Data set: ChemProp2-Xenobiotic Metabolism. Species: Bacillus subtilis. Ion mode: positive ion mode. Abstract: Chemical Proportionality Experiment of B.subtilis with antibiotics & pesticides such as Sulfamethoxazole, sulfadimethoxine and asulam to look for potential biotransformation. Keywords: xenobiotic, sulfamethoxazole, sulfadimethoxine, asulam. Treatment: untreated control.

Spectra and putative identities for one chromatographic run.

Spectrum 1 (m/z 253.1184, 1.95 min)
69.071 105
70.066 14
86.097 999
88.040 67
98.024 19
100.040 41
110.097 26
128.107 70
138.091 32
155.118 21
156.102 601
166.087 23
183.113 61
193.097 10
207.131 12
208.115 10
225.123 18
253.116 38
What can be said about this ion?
Ion formula C12H17N2O4+; adduct and structure open. Class: Carboxylic acids and derivatives. (p = 0.98).
Peak assignments: 253.116 precursor | 183.113 C9H15N2O2+ (loss of C3H2O2) | 156.102 C8H14NO2+ (loss of C4H3NO2) | 128.107 C7H14NO+ | 100.040 C4H6NO2+ | 88.040 C3H6NO2+ | 86.097 C5H12N+ | 69.071 C5H9+

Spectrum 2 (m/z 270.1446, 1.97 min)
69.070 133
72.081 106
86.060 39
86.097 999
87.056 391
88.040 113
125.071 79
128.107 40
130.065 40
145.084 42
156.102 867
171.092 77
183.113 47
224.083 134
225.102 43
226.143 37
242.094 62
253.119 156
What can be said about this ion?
Ion formula C12H20N3O4+; adduct and structure open. Class: Carboxylic acids and derivatives. (p = 0.95).
Peak assignments: 253.119 C12H17N2O4+ (loss of NH3) | 183.113 C9H15N2O2+ (loss of C3H5NO2) | 171.092 C11H11N2+ (loss of CH9NO4) | 156.102 C8H14NO2+ | 128.107 C7H14NO+ | 125.071 C6H9N2O+ | 88.040 C3H6NO2+ | 87.056 C3H7N2O+ | 86.097 C5H12N+ | 72.081 C4H10N+ | 69.070 C5H9+

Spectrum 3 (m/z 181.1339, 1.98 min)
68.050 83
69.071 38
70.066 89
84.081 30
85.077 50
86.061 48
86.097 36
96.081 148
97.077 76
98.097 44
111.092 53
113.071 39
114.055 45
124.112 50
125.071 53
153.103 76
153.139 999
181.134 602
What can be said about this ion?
Ion formula C10H17N2O+; adduct and structure open. Class: Carboxylic acids and derivatives. (p = 1.00).
Peak assignments: 181.134 precursor | 153.139 C9H17N2+ (loss of CO) | 153.103 C8H13N2O+ (loss of C2H4) | 125.071 C6H9N2O+ (loss of C4H8) | 124.112 C8H14N+ (loss of C2H3NO) | 111.092 C6H11N2+ (loss of C4H6O) | 98.097 C6H12N+ (loss of C4H5NO) | 97.077 C5H9N2+ (loss of C5H8O) | 96.081 C6H10N+ (loss of C4H7NO) | 86.061 C4H8NO+ (loss of C6H9N) | 85.077 C4H9N2+ (loss of C6H8O) | 70.066 C4H8N+ | 68.050 C4H6N+

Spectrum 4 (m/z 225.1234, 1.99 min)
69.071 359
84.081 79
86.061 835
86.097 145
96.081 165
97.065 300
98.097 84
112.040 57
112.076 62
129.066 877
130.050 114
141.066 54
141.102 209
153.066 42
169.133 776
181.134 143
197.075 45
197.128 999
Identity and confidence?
Ion formula C11H17N2O3+; adduct and structure open. (p = 1.00).
Peak assignments: 197.128 C10H17N2O2+ (loss of CO) | 181.134 C10H17N2O+ (loss of CO2) | 169.133 C9H17N2O+ (loss of C2O2) | 153.066 C7H9N2O2+ (loss of C4H8O) | 141.102 C7H13N2O+ (loss of C4H4O2) | 141.066 C6H9N2O2+ (loss of C5H8O) | 130.050 C5H8NO3+ (loss of C6H9N) | 129.066 C5H9N2O2+ (loss of C6H8O) | 112.076 C6H10NO+ | 112.040 C5H6NO2+ | 98.097 C6H12N+ | 97.065 C6H9O+ | 96.081 C6H10N+ | 86.097 C5H12N+ | 86.061 C4H8NO+ | 84.081 C5H10N+ | 69.071 C5H9+

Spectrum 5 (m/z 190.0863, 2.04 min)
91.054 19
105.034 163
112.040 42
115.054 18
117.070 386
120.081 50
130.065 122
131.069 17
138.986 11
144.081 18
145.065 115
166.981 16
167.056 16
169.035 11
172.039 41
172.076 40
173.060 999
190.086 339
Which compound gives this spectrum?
Ion formula C11H12NO2+; adduct and structure open. (p = 1.00).
Peak assignments: 190.086 precursor | 173.060 C11H9O2+ (loss of NH3) | 172.076 C11H10NO+ (loss of H2O) | 145.065 C10H9O+ (loss of CH3NO) | 130.065 C9H8N+ (loss of C2H4O2) | 120.081 C8H10N+ (loss of C3H2O2) | 117.070 C9H9+ (loss of C2H3NO2) | 112.040 C5H6NO2+ (loss of C6H6) | 105.034 C7H5O+ (loss of C4H7NO)

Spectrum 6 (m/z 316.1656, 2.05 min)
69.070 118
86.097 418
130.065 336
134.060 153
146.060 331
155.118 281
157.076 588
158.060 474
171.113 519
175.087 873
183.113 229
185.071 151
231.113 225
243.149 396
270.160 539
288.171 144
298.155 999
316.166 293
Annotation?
[M+H]+ of C17H21N3O3; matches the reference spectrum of N1C(=O)C2CC3(O)c4ccccc4NC3N2C(=O)C1CC(C)C. A positional isomer or stereoisomer could give the same spectrum. Compound class: Organoheterocyclic compounds / Indoles and derivatives.
Peak assignments: 316.166 precursor | 298.155 C17H20N3O2+ (loss of H2O) | 288.171 C16H22N3O2+ (loss of CO) | 270.160 C16H20N3O+ (loss of CH2O2) | 243.149 C15H19N2O+ (loss of C2H3NO2) | 185.071 C11H9N2O+ | 183.113 C9H15N2O2+ | 175.087 C10H11N2O+ | 171.113 C8H15N2O2+ | 158.060 C10H8NO+ | 157.076 C10H9N2+ | 155.118 C8H15N2O+ | 146.060 C9H8NO+ | 134.060 C8H8NO+ | 130.065 C9H8N+ | 86.097 C5H12N+

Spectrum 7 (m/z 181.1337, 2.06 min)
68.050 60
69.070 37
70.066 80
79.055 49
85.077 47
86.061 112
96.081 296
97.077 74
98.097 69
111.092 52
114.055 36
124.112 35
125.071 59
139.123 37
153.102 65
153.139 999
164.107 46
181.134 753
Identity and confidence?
Ion formula C10H17N2O+; adduct and structure open. Class: Carboxylic acids and derivatives. (p = 1.00).
Peak assignments: 181.134 precursor | 164.107 C10H14NO+ (loss of NH3) | 153.139 C9H17N2+ (loss of CO) | 153.102 C8H13N2O+ (loss of C2H4) | 125.071 C6H9N2O+ (loss of C4H8) | 111.092 C6H11N2+ (loss of C4H6O) | 98.097 C6H12N+ (loss of C4H5NO) | 97.077 C5H9N2+ (loss of C5H8O) | 96.081 C6H10N+ (loss of C4H7NO) | 86.061 C4H8NO+ (loss of C6H9N) | 85.077 C4H9N2+ (loss of C6H8O) | 79.055 C6H7+ | 70.066 C4H8N+ | 68.050 C4H6N+

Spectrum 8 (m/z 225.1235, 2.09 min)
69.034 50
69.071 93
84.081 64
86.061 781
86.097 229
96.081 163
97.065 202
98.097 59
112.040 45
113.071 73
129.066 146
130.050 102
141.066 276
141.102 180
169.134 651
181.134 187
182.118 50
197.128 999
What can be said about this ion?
Ion formula C11H17N2O3+; adduct and structure open. (p = 1.00).
Peak assignments: 197.128 C10H17N2O2+ (loss of CO) | 182.118 C10H16NO2+ (loss of HNCO) | 181.134 C10H17N2O+ (loss of CO2) | 169.134 C9H17N2O+ (loss of C2O2) | 141.102 C7H13N2O+ (loss of C4H4O2) | 141.066 C6H9N2O2+ (loss of C5H8O) | 130.050 C5H8NO3+ (loss of C6H9N) | 129.066 C5H9N2O2+ (loss of C6H8O) | 113.071 C5H9N2O+ | 112.040 C5H6NO2+ | 98.097 C6H12N+ | 97.065 C6H9O+ | 96.081 C6H10N+ | 86.097 C5H12N+ | 86.061 C4H8NO+ | 84.081 C5H10N+ | 69.071 C5H9+ | 69.034 C4H5O+

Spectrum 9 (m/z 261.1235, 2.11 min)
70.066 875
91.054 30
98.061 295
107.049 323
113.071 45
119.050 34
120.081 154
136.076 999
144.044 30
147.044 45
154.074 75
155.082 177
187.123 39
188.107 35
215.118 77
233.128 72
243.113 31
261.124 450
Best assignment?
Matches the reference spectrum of cyclo(tyrosyl-prolyl). Formula C14H16N2O3, ion [M+H]+, structure C1(O)=NC(Cc2ccc(O)cc2)C(=O)N2CCCC12. Belongs to Carboxylic acids and derivatives.
Peak assignments: 261.124 precursor | 233.128 C13H17N2O2+ (loss of CO) | 188.107 C12H14NO+ (loss of C2H3NO2) | 155.082 C7H11N2O2+ (*C1N=C(O)C2CCCN2C1=O) | 147.044 C9H7O2+ | 136.076 C8H10NO+ tyrosine immonium | 119.050 C8H7O+ | 113.071 C5H9N2O+ | 107.049 C7H7O+ hydroxybenzyl | 98.061 C5H8NO+ | 70.066 C4H8N+ pyrrolinium (proline/pyrrolidine immonium)

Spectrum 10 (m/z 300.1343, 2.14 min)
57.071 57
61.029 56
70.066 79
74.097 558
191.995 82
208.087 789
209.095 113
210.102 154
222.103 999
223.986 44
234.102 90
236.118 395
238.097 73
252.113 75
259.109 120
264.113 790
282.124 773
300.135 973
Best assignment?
C16H18N3O3+; most likely C16H17N3O3 as [M+H]+. No structure assigned. (p = 0.95).
Peak assignments: 300.135 precursor | 282.124 C16H16N3O2+ (loss of H2O) | 264.113 C16H14N3O+ (loss of 2 H2O) | 259.109 C14H15N2O3+ (loss of C2H3N) | 252.113 C15H14N3O+ (loss of CH4O2) | 238.097 C14H12N3O+ (loss of C2H6O2) | 236.118 C15H14N3+ (loss of CH2O2 + H2O) | 222.103 C14H12N3+ (loss of C2H6O3) | 210.102 C13H12N3+ (loss of C3H6O3) | 209.095 C13H11N3+• | 208.087 C13H10N3+ (loss of C3H8O3) | 74.097 C4H12N+ | 70.066 C4H8N+ | 61.029 C2H5O2+ | 57.071 C4H9+

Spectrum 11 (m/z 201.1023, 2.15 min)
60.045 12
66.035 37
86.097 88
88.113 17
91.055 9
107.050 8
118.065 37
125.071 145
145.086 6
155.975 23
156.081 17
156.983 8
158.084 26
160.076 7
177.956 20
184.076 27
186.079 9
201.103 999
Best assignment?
C12H13N2O+; most likely C12H12N2O as [M+H]+. No structure assigned. (p = 0.74).
Peak assignments: 201.103 precursor | 184.076 C12H10NO+ (loss of NH3) | 160.076 C10H10NO+ (loss of C2H3N) | 158.084 C10H10N2+• | 156.081 C11H10N+ (loss of CH3NO) | 125.071 C6H9N2O+ (loss of C6H4) | 118.065 C8H8N+ (loss of C4H5NO) | 107.050 C7H7O+ (loss of C5H6N2) | 91.055 C7H7+ | 66.035 C4H4N+ | 60.045 C2H6NO+

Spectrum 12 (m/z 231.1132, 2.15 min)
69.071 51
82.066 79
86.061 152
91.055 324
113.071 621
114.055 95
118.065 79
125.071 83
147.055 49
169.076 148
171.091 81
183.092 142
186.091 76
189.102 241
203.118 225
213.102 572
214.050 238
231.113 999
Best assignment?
Ion formula C13H15N2O2+; adduct and structure open. (p = 0.99).
Peak assignments: 231.113 precursor | 213.102 C13H13N2O+ (loss of H2O) | 203.118 C12H15N2O+ (loss of CO) | 189.102 C11H13N2O+ (loss of C2H2O) | 186.091 C12H12NO+ (loss of CH3NO) | 183.092 C12H11N2+ (loss of CH4O2) | 171.091 C11H11N2+ (loss of C2H4O2) | 169.076 C11H9N2+ (loss of C2H6O2) | 147.055 C8H7N2O+ (loss of C5H8O) | 125.071 C6H9N2O+ | 118.065 C8H8N+ | 114.055 C5H8NO2+ | 113.071 C5H9N2O+ | 91.055 C7H7+ | 86.061 C4H8NO+ | 82.066 C5H8N+ | 69.071 C5H9+

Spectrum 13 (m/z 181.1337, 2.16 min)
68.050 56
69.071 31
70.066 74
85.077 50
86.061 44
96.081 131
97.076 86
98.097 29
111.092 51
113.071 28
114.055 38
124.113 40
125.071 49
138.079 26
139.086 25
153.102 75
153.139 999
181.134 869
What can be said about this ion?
Ion formula C10H17N2O+; adduct and structure open. Class: Carboxylic acids and derivatives. (p = 1.00).
Peak assignments: 181.134 precursor | 153.139 C9H17N2+ (loss of CO) | 153.102 C8H13N2O+ (loss of C2H4) | 125.071 C6H9N2O+ (loss of C4H8) | 111.092 C6H11N2+ (loss of C4H6O) | 97.076 C5H9N2+ (loss of C5H8O) | 96.081 C6H10N+ (loss of C4H7NO) | 86.061 C4H8NO+ (loss of C6H9N) | 85.077 C4H9N2+ (loss of C6H8O) | 70.066 C4H8N+ | 68.050 C4H6N+

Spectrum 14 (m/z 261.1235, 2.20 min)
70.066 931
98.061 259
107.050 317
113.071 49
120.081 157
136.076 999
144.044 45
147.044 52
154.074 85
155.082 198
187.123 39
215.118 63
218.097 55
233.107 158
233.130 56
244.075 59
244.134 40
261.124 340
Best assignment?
[M+H]+ of cyclo(tyrosyl-prolyl) (C14H16N2O3); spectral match. c1(O)ccc(CC2N=C(O)C3CCCN3C2=O)cc1. (Organic acids and derivatives > Carboxylic acids and derivatives).
Peak assignments: 261.124 precursor | 233.130 C13H17N2O2+ (loss of CO) | 155.082 C7H11N2O2+ (*C1N=C(O)C2CCCN2C1=O) | 147.044 C9H7O2+ | 136.076 C8H10NO+ tyrosine immonium | 113.071 C5H9N2O+ | 107.050 C7H7O+ hydroxybenzyl | 98.061 C5H8NO+ | 70.066 C4H8N+ pyrrolinium (proline/pyrrolidine immonium)

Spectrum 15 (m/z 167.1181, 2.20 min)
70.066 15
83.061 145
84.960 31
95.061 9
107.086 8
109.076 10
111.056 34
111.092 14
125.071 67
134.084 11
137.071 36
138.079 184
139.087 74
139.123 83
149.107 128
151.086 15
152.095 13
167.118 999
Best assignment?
C9H15N2O+; most likely C9H14N2O as [M+H]+. No structure assigned. (p = 0.95).
Candidates for C9H14N2O [M+H]+, with the chance of each: CCC(C)c1nccnc1OC: 0.25 | CCC(C)c1cnc(C)c(O)n1 (in silico): 0.03 | CCC(C)c1ncc(C)[nH]c1=O (in silico): 0.03 | something else: 0.69
Peak assignments: 167.118 precursor | 151.086 C8H11N2O+ (loss of CH4) | 149.107 C9H13N2+ (loss of H2O) | 139.123 C8H15N2+ (loss of CO) | 139.087 C7H11N2O+ (loss of C2H4) | 138.079 C7H10N2O+• | 137.071 C7H9N2O+ (loss of C2H6) | 125.071 C6H9N2O+ (loss of C3H6) | 111.092 C6H11N2+ (loss of C3H4O) | 111.056 C5H7N2O+ (loss of C4H8) | 109.076 C6H9N2+ (loss of C3H6O) | 107.086 C8H11+ (loss of CH4N2O) | 95.061 C5H7N2+ (loss of C4H8O) | 83.061 C4H7N2+ (loss of C5H8O) | 70.066 C4H8N+ (loss of C5H7NO)

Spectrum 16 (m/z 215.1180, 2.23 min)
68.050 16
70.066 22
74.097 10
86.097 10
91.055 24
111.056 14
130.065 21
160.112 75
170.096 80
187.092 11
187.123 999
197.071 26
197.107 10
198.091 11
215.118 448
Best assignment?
Ion formula C13H15N2O+; adduct and structure open. Possibly formed in the source. (p = 0.99).
Peak assignments: 215.118 precursor | 187.123 C12H15N2+ (loss of CO) | 170.096 C12H12N+ (loss of CH3NO) | 160.112 C11H14N+ (loss of C2HNO)

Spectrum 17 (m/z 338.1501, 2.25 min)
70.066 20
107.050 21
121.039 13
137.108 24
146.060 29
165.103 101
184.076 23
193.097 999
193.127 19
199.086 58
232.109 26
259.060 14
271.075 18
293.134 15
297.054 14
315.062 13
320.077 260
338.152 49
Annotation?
Ion formula C19H20N3O3+; adduct and structure open. (p = 0.98).
Peak assignments: 338.152 precursor | 199.086 C12H11N2O+ | 193.097 C10H13N2O2+ | 165.103 C9H13N2O+

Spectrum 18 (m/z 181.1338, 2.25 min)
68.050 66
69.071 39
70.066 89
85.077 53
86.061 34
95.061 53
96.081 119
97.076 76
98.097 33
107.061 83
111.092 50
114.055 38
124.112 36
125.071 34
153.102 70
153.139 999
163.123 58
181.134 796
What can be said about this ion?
Ion formula C10H17N2O+; adduct and structure open. Class: Carboxylic acids and derivatives. (p = 1.00).
Peak assignments: 181.134 precursor | 163.123 C10H15N2+ (loss of H2O) | 153.139 C9H17N2+ (loss of CO) | 153.102 C8H13N2O+ (loss of C2H4) | 111.092 C6H11N2+ (loss of C4H6O) | 107.061 C6H7N2+ (loss of C4H10O) | 97.076 C5H9N2+ (loss of C5H8O) | 96.081 C6H10N+ (loss of C4H7NO) | 95.061 C5H7N2+ (loss of C5H10O) | 85.077 C4H9N2+ (loss of C6H8O) | 70.066 C4H8N+ | 68.050 C4H6N+

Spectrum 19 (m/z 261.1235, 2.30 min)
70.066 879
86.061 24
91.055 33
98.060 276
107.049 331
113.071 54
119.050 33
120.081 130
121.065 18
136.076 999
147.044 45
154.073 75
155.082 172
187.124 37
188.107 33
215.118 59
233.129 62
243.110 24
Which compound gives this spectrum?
Putatively cyclo(tyrosyl-prolyl) (C14H16N2O3, [M+H]+): N12CCCC1C(O)=NC(Cc1ccc(O)cc1)C2=O. (Organic acids and derivatives > Carboxylic acids and derivatives).
Peak assignments: 233.129 C13H17N2O2+ (loss of CO) | 188.107 C12H14NO+ (loss of C2H3NO2) | 155.082 C7H11N2O2+ (*C1N=C(O)C2CCCN2C1=O) | 147.044 C9H7O2+ | 136.076 C8H10NO+ tyrosine immonium | 119.050 C8H7O+ | 113.071 C5H9N2O+ | 107.049 C7H7O+ hydroxybenzyl | 98.060 C5H8NO+ | 70.066 C4H8N+ pyrrolinium (proline/pyrrolidine immonium)

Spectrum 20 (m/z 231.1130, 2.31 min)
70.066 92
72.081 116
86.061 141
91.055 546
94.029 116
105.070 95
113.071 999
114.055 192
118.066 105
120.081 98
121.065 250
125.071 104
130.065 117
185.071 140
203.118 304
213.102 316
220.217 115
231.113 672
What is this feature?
Ion formula C13H15N2O2+; adduct and structure open. (p = 0.99).
Peak assignments: 231.113 precursor | 213.102 C13H13N2O+ (loss of H2O) | 203.118 C12H15N2O+ (loss of CO) | 185.071 C11H9N2O+ (loss of C2H6O) | 130.065 C9H8N+ | 125.071 C6H9N2O+ | 121.065 C8H9O+ | 120.081 C8H10N+ | 118.066 C8H8N+ | 114.055 C5H8NO2+ | 113.071 C5H9N2O+ | 105.070 C8H9+ | 94.029 C5H4NO+ | 91.055 C7H7+ | 86.061 C4H8NO+ | 72.081 C4H10N+ | 70.066 C4H8N+

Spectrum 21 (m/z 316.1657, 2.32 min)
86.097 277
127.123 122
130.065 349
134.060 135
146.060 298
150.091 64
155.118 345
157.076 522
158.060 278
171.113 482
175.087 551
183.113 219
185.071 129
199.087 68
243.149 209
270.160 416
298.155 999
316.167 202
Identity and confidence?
C17H21N3O3, [M+H]+, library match (level 2). SMILES N1c2ccccc2C2(O)CC3C(=O)NC(CC(C)C)C(=O)N3C12 A positional isomer or stereoisomer could give the same spectrum.
Peak assignments: 316.167 precursor | 298.155 C17H20N3O2+ (loss of H2O) | 270.160 C16H20N3O+ (loss of CH2O2) | 243.149 C15H19N2O+ (loss of C2H3NO2) | 185.071 C11H9N2O+ | 183.113 C9H15N2O2+ | 175.087 C10H11N2O+ | 171.113 C8H15N2O2+ | 158.060 C10H8NO+ | 157.076 C10H9N2+ | 155.118 C8H15N2O+ | 150.091 C9H12NO+ | 146.060 C9H8NO+ | 134.060 C8H8NO+ | 130.065 C9H8N+ | 127.123 C7H15N2+ | 86.097 C5H12N+

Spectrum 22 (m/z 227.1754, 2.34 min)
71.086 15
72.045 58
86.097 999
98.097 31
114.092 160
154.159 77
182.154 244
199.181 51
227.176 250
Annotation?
Ion formula C12H23N2O2+; adduct and structure open. (p = 1.00).
Peak assignments: 227.176 precursor | 199.181 C11H23N2O+ (loss of CO) | 182.154 C11H20NO+ (loss of CH3NO) | 154.159 C10H20N+ (loss of C2H3NO2) | 114.092 C6H12NO+ | 86.097 C5H12N+ | 72.045 C3H6NO+

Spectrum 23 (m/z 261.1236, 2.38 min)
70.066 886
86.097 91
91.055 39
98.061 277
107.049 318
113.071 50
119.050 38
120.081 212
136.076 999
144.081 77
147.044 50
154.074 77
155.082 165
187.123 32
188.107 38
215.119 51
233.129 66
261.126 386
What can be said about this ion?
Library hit: cyclo(tyrosyl-prolyl); C14H16N2O3; [M+H]+; O=C1C(Cc2ccc(O)cc2)N=C(O)C2CCCN12. (Organic acids and derivatives > Carboxylic acids and derivatives).
Peak assignments: 261.126 precursor | 233.129 C13H17N2O2+ (loss of CO) | 188.107 C12H14NO+ (loss of C2H3NO2) | 155.082 C7H11N2O2+ (*C1N=C(O)C2CCCN2C1=O) | 147.044 C9H7O2+ | 136.076 C8H10NO+ tyrosine immonium | 119.050 C8H7O+ | 113.071 C5H9N2O+ | 107.049 C7H7O+ hydroxybenzyl | 98.061 C5H8NO+ | 70.066 C4H8N+ pyrrolinium (proline/pyrrolidine immonium)

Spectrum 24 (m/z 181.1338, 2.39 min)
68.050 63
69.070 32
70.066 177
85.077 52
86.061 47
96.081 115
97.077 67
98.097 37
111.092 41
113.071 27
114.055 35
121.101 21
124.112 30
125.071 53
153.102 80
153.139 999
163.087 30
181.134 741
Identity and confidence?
Ion formula C10H17N2O+; adduct and structure open. Class: Carboxylic acids and derivatives. (p = 1.00).
Peak assignments: 181.134 precursor | 153.139 C9H17N2+ (loss of CO) | 153.102 C8H13N2O+ (loss of C2H4) | 125.071 C6H9N2O+ (loss of C4H8) | 111.092 C6H11N2+ (loss of C4H6O) | 97.077 C5H9N2+ (loss of C5H8O) | 96.081 C6H10N+ (loss of C4H7NO) | 86.061 C4H8NO+ (loss of C6H9N) | 85.077 C4H9N2+ (loss of C6H8O) | 70.066 C4H8N+ | 68.050 C4H6N+

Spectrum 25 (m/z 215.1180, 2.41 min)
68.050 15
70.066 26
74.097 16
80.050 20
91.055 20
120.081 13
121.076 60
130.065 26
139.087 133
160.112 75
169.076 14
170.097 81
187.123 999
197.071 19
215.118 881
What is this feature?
Ion formula C13H15N2O+; adduct and structure open. (p = 0.99).
Peak assignments: 215.118 precursor | 187.123 C12H15N2+ (loss of CO) | 170.097 C12H12N+ (loss of CH3NO) | 160.112 C11H14N+ (loss of C2HNO) | 139.087 C7H11N2O+ (loss of C6H4) | 121.076 C7H9N2+ (loss of C6H6O)

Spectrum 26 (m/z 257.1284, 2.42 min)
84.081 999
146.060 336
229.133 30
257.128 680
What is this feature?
Ion formula C15H17N2O2+; adduct and structure open. (p = 0.99).
Peak assignments: 257.128 precursor | 146.060 C9H8NO+ | 84.081 C5H10N+

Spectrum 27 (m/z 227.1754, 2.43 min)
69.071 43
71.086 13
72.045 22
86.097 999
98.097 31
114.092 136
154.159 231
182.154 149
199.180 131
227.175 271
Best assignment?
Ion formula C12H23N2O2+; adduct and structure open. Class: Carboxylic acids and derivatives. (p = 1.00).
Peak assignments: 227.175 precursor | 199.180 C11H23N2O+ (loss of CO) | 182.154 C11H20NO+ (loss of CH3NO) | 154.159 C10H20N+ (loss of C2H3NO2) | 114.092 C6H12NO+ | 86.097 C5H12N+ | 69.071 C5H9+

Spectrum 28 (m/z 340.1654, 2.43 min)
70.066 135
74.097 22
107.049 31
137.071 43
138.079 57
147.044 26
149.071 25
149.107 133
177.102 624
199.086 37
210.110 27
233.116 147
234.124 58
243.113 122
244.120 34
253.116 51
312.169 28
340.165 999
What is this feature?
Ion formula C19H22N3O3+; adduct and structure open. Class: Carboxylic acids and derivatives. (p = 0.96).
Peak assignments: 340.165 precursor | 243.113 C14H15N2O2+ (loss of C5H7NO) | 234.124 C12H16N3O2+ | 233.116 C12H15N3O2+• | 177.102 C10H13N2O+ | 149.107 C9H13N2+ | 147.044 C9H7O2+ | 137.071 C7H9N2O+ | 107.049 C7H7O+ | 70.066 C4H8N+

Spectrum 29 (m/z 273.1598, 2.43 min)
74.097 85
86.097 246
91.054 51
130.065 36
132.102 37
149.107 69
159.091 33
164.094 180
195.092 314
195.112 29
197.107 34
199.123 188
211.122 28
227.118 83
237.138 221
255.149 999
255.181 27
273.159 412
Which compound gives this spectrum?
Ion formula C16H21N2O2+; adduct and structure open. (p = 0.98).
Peak assignments: 273.159 precursor | 255.149 C16H19N2O+ (loss of H2O) | 237.138 C16H17N2+ (loss of 2 H2O) | 227.118 C14H15N2O+ (loss of C2H6O) | 199.123 C13H15N2+ (loss of C3H6O2) | 195.092 C13H11N2+ (loss of C3H10O2) | 164.094 C9H12N2O+• | 149.107 C9H13N2+ | 91.054 C7H7+ | 86.097 C5H12N+ | 74.097 C4H12N+
